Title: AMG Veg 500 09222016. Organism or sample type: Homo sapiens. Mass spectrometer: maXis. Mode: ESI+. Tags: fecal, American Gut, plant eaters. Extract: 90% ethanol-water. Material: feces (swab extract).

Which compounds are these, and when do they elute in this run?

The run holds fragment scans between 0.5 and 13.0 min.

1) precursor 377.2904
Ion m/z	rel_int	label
227.201	999	C14H27O2+
228.205	115
Identity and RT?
C20H41O6+; most likely C20H40O6 as [M+H]+. No structure assigned. Class: Fatty Acyls. Estimated probability 1.00. Elutes at 4.5 min.
Structure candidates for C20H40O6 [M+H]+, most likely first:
- 2-[2-[2-(2-hydroxyethoxy)ethoxy]ethoxy]ethyl dodecanoate, CCCCCCCCCCCC(=O)OCCOCCOCCOCCO: 48%
- not listed: 52%

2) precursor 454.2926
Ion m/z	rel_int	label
81.068	51
89.059	202	C4H9O2+
133.086	294	C6H13O3+
155.011	57	C3H8O5P+
177.111	73
216.066	50
227.202	537
228.204	102
239.240	60
282.280	216	C18H36NO+
283.285	54
313.275	999
314.279	187
393.242	101
436.275	66
451.269	44
454.289	207	C21H45NO7P+ precursor
Identity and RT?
Fragments are those of a lysophosphatidylethanolamine. Mass fits LPE 16:0, C21H44NO7P, as [M+H]+. Branching and the place of the chain on the backbone are not determined. Elutes at 4.1 min.

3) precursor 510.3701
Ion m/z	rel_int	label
81.069	53	C6H9+
95.085	89	C7H11+
109.101	71	C8H13+
121.101	51	C9H13+
133.101	44	C10H13+
135.116	46	C10H15+
142.026	999	C2H9NO4P+
147.116	170	C11H15+
161.133	97	C12H17+
175.147	49	C13H19+
369.351	587	C27H45+ from *C1CCC2(C)C(=CCC3C2CCC2(C)C(C(C)CCCC(C)C)CCC32)C1
370.355	111
What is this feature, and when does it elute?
[M+H]+ of C29H52NO4P; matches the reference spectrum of CC(C)CCCC(C)C1CCC2C3CC=C4CC(OP(=O)(O)OCCN)CCC4(C)C3CCC12C. Elutes at 6.0 min.

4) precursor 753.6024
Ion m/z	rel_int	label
89.059	41
95.086	45	C7H11+
121.101	74	C9H13+
133.087	46
135.117	120	C10H15+
149.132	113	C11H17+
163.147	74	C12H19+
195.138	59	C12H19O2+
249.184	42	C16H25O2+
255.232	420	C16H31O2+
256.235	42
263.201	49
323.273	49	C24H35+
341.284	124	C24H37O+
359.294	999	C24H39O2+
360.297	258
751.460	224
Which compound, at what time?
Composition C48H81O6+; not identified further. Class: Steroids and steroid derivatives. Estimated probability 1.00. Elutes at 4.8 min.

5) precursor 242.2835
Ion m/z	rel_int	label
85.101	83	C6H13+
113.134	12
123.110	14
174.124	12
242.284	999	C16H36N+ precursor
Annotation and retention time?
Composition C16H36N+; not identified further. Class: Organonitrogen compounds. Estimated probability 1.00. Elutes at 5.4 min.

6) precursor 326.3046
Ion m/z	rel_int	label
79.055	21
81.069	72	C6H9+
82.074	15
83.085	98	C6H11+
84.090	17
85.064	15	C5H9O+
93.070	33	C7H9+
95.086	134	C7H11+
107.084	42
109.101	50	C8H13+
111.081	26	C7H11O+
121.025	18
121.100	76	C9H13+
122.092	18
123.115	22
129.124	22
135.115	15
151.146	18
165.160	21
177.159	16
247.246	32
248.243	39
265.251	84	C18H33O+ (loss of C2H7NO)
266.248	22	C17H32NO+ (loss of C3H8O)
308.295	74	C20H38NO+ (loss of H2O)
309.278	132	C20H37O2+ (loss of NH3)
310.285	75
326.305	999	C20H40NO2+ precursor
Identity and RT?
Lipid NAE 18:1 (C20H39NO2, [M+H]+); chains and positions are not fixed. Estimated probability 0.92. Elutes at 5.3 min.

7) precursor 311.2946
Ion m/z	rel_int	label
79.054	125	C6H7+
81.069	449	C6H9+
83.084	589
85.065	145	C5H9O+
86.098	97
95.085	999	C7H11+
97.101	446	C7H13+
109.101	454	C8H13+
111.084	94
111.116	154	C8H15+
113.095	138	C7H13O+
123.117	500	C9H15+
125.131	304
129.135	123
136.120	186
137.135	125
143.143	133	C9H19O+
149.133	229	C11H17+
151.142	265
155.149	109
163.145	92
165.167	241
179.182	215
183.175	133
191.176	118
205.196	294
275.275	256
293.285	299
Identity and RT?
Composition C20H39O2+; not identified further. Estimated probability 1.00. Elutes at 4.7 min.

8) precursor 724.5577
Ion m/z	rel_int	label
171.138	999	C10H19O2+
172.141	99
199.170	157	C12H23O2+
227.200	160	C14H27O2+
255.232	997	C16H31O2+
256.236	161
339.326	104	C22H43O2+
724.557	560	C38H78NO11+ precursor
Which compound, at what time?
C38H78NO11+; most likely C38H74O11 as [M+NH4]+. No structure assigned. Class: Glycerolipids. Estimated probability 0.96. Elutes at 6.8 min.
Structure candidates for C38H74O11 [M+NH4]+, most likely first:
- CCCCCCCCCCCCCC(=O)OCCOCCOCCOCCOCCOCCOCCOCCOC(=O)CCCCCCC (in silico): 18%
- CCCCCCCCCCCC(=O)OCCOCCOCCOCCOCCOCCOCCOCCOC(=O)CCCCCCCCC: 4%
- not listed: 78%
